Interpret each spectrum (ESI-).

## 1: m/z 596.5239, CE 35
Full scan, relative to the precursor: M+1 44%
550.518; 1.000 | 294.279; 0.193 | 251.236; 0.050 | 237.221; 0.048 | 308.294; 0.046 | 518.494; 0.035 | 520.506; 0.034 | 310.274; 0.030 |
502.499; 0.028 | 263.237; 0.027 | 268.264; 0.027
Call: C35H69NO3, [M+HCOO]-: Cer 35:1;O2 or an isomer (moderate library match). Observed at 8.2 min.
Peaks: 237.221 = C16H29O- | 251.236 = C17H31O- | 263.237 = C18H31O- | 268.264 = C17H34NO- | 294.279 = C19H36NO- | 310.274 = C19H36NO2- | 502.499 = C34H64NO- loss of C2H6O4 | 520.506 = C34H66NO2- loss of C2H4O3 | 550.518 = C35H68NO3- loss of CH2O2

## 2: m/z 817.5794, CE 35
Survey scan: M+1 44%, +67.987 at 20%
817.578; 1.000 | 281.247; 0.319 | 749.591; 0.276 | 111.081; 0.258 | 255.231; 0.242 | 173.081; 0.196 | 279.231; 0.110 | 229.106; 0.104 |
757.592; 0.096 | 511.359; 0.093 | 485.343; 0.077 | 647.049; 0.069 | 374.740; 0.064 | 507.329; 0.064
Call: Likely formula C45H82O8 ([M-H+HCOONa]-, ion C46H82NaO10-). Another ion of the same compound would help confirm this. Confidence 0.91. Observed at 8.2 min.
Peaks: 111.081 = C7H11O- | 173.081 = C8H13O4- | 255.231 = C16H31O2- | 817.578 = C46H82NaO10- (precursor)

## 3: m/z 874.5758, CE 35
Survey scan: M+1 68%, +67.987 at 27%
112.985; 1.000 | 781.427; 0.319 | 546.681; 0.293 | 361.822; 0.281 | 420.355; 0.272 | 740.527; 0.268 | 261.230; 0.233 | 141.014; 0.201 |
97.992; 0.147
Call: The ion is C44H86NNaO12P-. Another ion of the same compound would help confirm this. Confidence 0.90. Observed at 8.2 min.
Peaks: 112.985 = C2H2NaO4-

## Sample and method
Source: Homo sapiens
MS platform: Obitrap ID-X Tribrid
Method: HILIC, negative ESI, metabolomics
Material: tibial bone
Time: 2-10 days (fresh, pre-placement)
Decomposition stage: Fresh
Clinical group: deceased body donor
Study: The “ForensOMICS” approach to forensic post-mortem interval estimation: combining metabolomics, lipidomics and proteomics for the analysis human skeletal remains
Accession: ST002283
